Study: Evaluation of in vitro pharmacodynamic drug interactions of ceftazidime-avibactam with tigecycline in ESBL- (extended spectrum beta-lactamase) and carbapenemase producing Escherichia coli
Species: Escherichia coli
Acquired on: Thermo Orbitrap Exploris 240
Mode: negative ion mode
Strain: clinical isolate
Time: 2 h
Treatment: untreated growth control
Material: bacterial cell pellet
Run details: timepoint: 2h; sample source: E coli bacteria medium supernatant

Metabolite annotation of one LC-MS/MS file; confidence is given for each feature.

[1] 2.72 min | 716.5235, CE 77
m/z 78.959 I 17 (O3P-)
m/z 140.012 I 5 (C2H7NO4P-)
m/z 253.217 I 5 (C16H29O2-)
m/z 255.233 I 36 (C16H31O2-)
m/z 281.249 I 100 (C18H33O2-)
Call: Level 3: PE 16:0_18:1 | C39H76NO8P | [M-H]-.

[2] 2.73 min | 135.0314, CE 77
m/z 65.015 I 11 (C3HN2- loss of C2H2N2O)
m/z 66.010 I 6
m/z 92.026 I 47 (C4H2N3- loss of HNCO)
m/z 135.031 I 100 (C5H3N4O- precursor)
Call: Ion formula C5H3N4O-; adduct and structure open. Class: Imidazopyrimidines.

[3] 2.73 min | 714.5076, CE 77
m/z 78.959 I 18 (O3P-)
m/z 140.012 I 7 (C2H7NO4P-)
m/z 253.183 I 4
m/z 253.217 I 100 (C16H29O2-)
m/z 267.233 I 8 (C17H31O2-)
m/z 281.249 I 44 (C18H33O2-)
Call: Fragments are those of a phosphatidylethanolamine. Mass fits PE 16:1_18:1, C39H74NO8P, as [M-H]-.

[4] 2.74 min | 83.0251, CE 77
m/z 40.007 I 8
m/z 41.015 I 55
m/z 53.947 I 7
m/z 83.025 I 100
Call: Ion formula C3H3N2O-; adduct and structure open.

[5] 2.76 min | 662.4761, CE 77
m/z 78.959 I 14 (O3P-)
m/z 140.013 I 6 (C2H7NO4P-)
m/z 227.202 I 100 (C14H27O2-)
m/z 255.233 I 41 (C16H31O2-)
Call: Likely formula C35H70NO8P ([M-H]-, ion C35H69NO8P-).

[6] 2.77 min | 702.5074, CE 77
m/z 78.959 I 21 (O3P-)
m/z 140.012 I 7 (C2H7NO4P-)
m/z 196.039 I 3
m/z 253.217 I 8 (C16H29O2-)
m/z 255.233 I 40 (C16H31O2-)
m/z 267.233 I 100 (C17H31O2-)
m/z 269.249 I 3
m/z 281.249 I 3
Call: Head-group and chain ions give phosphatidylethanolamine: PE 16:0_17:1, C38H74NO8P, [M-H]-.

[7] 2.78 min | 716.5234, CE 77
m/z 78.959 I 16 (O3P-)
m/z 140.012 I 5 (C2H7NO4P-)
m/z 253.218 I 4
m/z 255.233 I 37 (C16H31O2-)
m/z 281.249 I 100 (C18H33O2-)
Call: Fragments are those of a phosphatidylethanolamine. Mass fits PE 16:0_18:1, C39H76NO8P, as [M-H]-. Chain lengths come from the fragments; sn-positions and double-bond positions are open.

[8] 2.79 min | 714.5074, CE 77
m/z 78.959 I 20 (O3P-)
m/z 140.012 I 7 (C2H7NO4P-)
m/z 253.217 I 100 (C16H29O2-)
m/z 267.233 I 10 (C17H31O2-)
m/z 281.249 I 49 (C18H33O2-)
Call: Lipid: PE 16:1_18:1 (C39H74NO8P, [M-H]-).

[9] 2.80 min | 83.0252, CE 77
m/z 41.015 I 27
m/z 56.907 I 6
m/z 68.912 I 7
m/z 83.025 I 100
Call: Likely formula C3H4N2O ([M-H]-, ion C3H3N2O-).
Possible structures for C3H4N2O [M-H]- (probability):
  N-cyanoacetamide, CC(=O)NC#N 11%
  other 89%

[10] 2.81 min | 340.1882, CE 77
m/z 116.072 I 100 (C5H10NO2-)
m/z 130.088 I 19 (C6H12NO2-)
m/z 161.072 I 9 (C9H9N2O-)
m/z 180.103 I 15 (C10H14NO2-)
m/z 185.165 I 11 (C10H21N2O-)
m/z 223.110 I 33 (C11H15N2O3-)
m/z 296.198 I 18 (C15H26N3O3- loss of CO2)
m/z 340.191 I 44 (C16H26N3O5- precursor)
Call: Ion formula C16H26N3O5-; adduct and structure open.

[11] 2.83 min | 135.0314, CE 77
m/z 65.015 I 10 (C3HN2- loss of C2H2N2O)
m/z 66.010 I 5
m/z 92.026 I 48 (C4H2N3- loss of HNCO)
m/z 135.031 I 100 (C5H3N4O- precursor)
Call: Ion formula C5H3N4O-; adduct and structure open.

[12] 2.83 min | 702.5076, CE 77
m/z 78.959 I 19 (O3P-)
m/z 140.012 I 4 (C2H7NO4P-)
m/z 196.038 I 3
m/z 253.217 I 5 (C16H29O2-)
m/z 255.233 I 37 (C16H31O2-)
m/z 267.233 I 100 (C17H31O2-)
m/z 281.249 I 3
Call: Lipid: PE 16:0_17:1 (C38H74NO8P, [M-H]-).

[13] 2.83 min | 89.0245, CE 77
m/z 43.019 I 52 (C2H3O- loss of CH2O2)
m/z 43.962 I 21
m/z 49.903 I 24
m/z 89.025 I 100 (C3H5O3- precursor)
Call: Ion formula C3H5O3-; adduct and structure open.

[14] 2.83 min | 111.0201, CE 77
m/z 41.999 I 100 (CNO- loss of C3H3NO)
m/z 79.958 I 35
m/z 95.953 I 12
m/z 111.020 I 54 (C4H3N2O2- precursor)
Call: Ion formula C4H3N2O2-; adduct and structure open.

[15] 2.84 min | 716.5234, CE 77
m/z 78.959 I 16 (O3P-)
m/z 140.012 I 5 (C2H7NO4P-)
m/z 253.217 I 5 (C16H29O2-)
m/z 255.233 I 37 (C16H31O2-)
m/z 281.249 I 100 (C18H33O2-)
Call: Head-group and chain ions give phosphatidylethanolamine: PE 16:0_18:1, C39H76NO8P, [M-H]-.

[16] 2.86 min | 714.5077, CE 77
m/z 78.959 I 20 (O3P-)
m/z 140.012 I 5 (C2H7NO4P-)
m/z 196.039 I 4
m/z 253.217 I 100 (C16H29O2-)
m/z 267.233 I 10 (C17H31O2-)
m/z 281.249 I 56 (C18H33O2-)
Call: Lipid: PE 16:1_18:1 (C39H74NO8P, [M-H]-).

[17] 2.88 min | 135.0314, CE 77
m/z 65.015 I 11 (C3HN2- loss of C2H2N2O)
m/z 66.010 I 5
m/z 92.026 I 47 (C4H2N3- loss of HNCO)
m/z 135.031 I 100 (C5H3N4O- precursor)
Call: Ion formula C5H3N4O-; adduct and structure open. Class: Imidazopyrimidines.

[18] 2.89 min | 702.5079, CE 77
m/z 78.959 I 16 (O3P-)
m/z 140.012 I 5 (C2H7NO4P-)
m/z 253.217 I 6 (C16H29O2-)
m/z 255.233 I 35 (C16H31O2-)
m/z 267.233 I 100 (C17H31O2-)
m/z 281.249 I 4
Call: Level 3: PE 16:0_17:1 | C38H74NO8P | [M-H]-.

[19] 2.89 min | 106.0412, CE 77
m/z 41.015 I 49
m/z 64.019 I 12 (C4H2N- loss of CH2N2)
m/z 65.015 I 13 (C3HN2- loss of C2H3N)
m/z 106.041 I 100 (C5H4N3- precursor)
Call: Ion formula C5H4N3-; adduct and structure open.

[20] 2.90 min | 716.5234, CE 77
m/z 78.959 I 15 (O3P-)
m/z 140.011 I 5 (C2H7NO4P-)
m/z 253.218 I 4
m/z 255.233 I 42 (C16H31O2-)
m/z 281.249 I 100 (C18H33O2-)
Call: Fragments are those of a phosphatidylethanolamine. Mass fits PE 16:0_18:1, C39H76NO8P, as [M-H]-.

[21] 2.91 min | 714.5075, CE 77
m/z 78.959 I 16 (O3P-)
m/z 140.012 I 5 (C2H7NO4P-)
m/z 253.218 I 100 (C16H29O2-)
m/z 267.233 I 9 (C17H31O2-)
m/z 281.249 I 49 (C18H33O2-)
Call: Fragments are those of a phosphatidylethanolamine. Mass fits PE 16:1_18:1, C39H74NO8P, as [M-H]-.

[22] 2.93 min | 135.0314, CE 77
m/z 65.015 I 11 (C3HN2- loss of C2H2N2O)
m/z 66.010 I 7
m/z 92.026 I 49 (C4H2N3- loss of HNCO)
m/z 99.926 I 6
m/z 135.031 I 100 (C5H3N4O- precursor)
Call: Ion formula C5H3N4O-; adduct and structure open. Class: Imidazopyrimidines.

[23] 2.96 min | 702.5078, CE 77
m/z 78.959 I 13 (O3P-)
m/z 140.012 I 5 (C2H7NO4P-)
m/z 253.218 I 6 (C16H29O2-)
m/z 255.233 I 34 (C16H31O2-)
m/z 267.233 I 100 (C17H31O2-)
m/z 281.249 I 4
Call: PE 16:0_17:1, C38H74NO8P, [M-H]-; phosphatidylethanolamine by its class-specific fragments.

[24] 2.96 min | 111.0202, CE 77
m/z 41.999 I 100 (CNO- loss of C3H3NO)
m/z 79.958 I 44
m/z 95.952 I 14
m/z 111.020 I 53 (C4H3N2O2- precursor)
Call: Ion formula C4H3N2O2-; adduct and structure open.

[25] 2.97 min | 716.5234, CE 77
m/z 78.959 I 20 (O3P-)
m/z 140.012 I 5 (C2H7NO4P-)
m/z 196.039 I 4
m/z 253.218 I 6 (C16H29O2-)
m/z 255.233 I 41 (C16H31O2-)
m/z 281.249 I 100 (C18H33O2-)
Call: [M-H]- of PE 16:0_18:1, C39H76NO8P (rule-based lipid annotation). Chain lengths come from the fragments; sn-positions and double-bond positions are open.

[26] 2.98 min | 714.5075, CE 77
m/z 78.959 I 18 (O3P-)
m/z 140.013 I 6 (C2H7NO4P-)
m/z 253.217 I 100 (C16H29O2-)
m/z 267.234 I 12
m/z 281.249 I 43 (C18H33O2-)
Call: Level 3: PE 16:1_18:1 | C39H74NO8P | [M-H]-.

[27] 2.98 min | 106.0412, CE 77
m/z 41.015 I 59
m/z 64.020 I 10 (C4H2N- loss of CH2N2)
m/z 65.015 I 15 (C3HN2- loss of C2H3N)
m/z 106.041 I 100 (C5H4N3- precursor)
Call: Likely formula C5H5N3 ([M-H]-, ion C5H4N3-).
Possible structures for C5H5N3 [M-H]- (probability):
  5-ethynyl-1H-imidazol-2-amine, C#Cc1cnc(N)[nH]1 11%
  CC(CC#N)=NC#N (in silico) 4%
  other 85%

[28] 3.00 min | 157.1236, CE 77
m/z 59.014 I 100 (C2H3O2- loss of C7H14)
m/z 106.958 I 9
m/z 112.923 I 12
m/z 113.061 I 36 (C6H9O2- loss of C3H8)
m/z 157.124 I 39 (C9H17O2- precursor)
Call: Likely formula C9H18O2 ([M-H]-, ion C9H17O2-).

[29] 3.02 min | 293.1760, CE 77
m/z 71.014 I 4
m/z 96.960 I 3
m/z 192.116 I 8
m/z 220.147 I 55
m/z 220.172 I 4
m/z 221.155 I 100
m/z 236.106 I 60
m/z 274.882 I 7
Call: Not annotated.
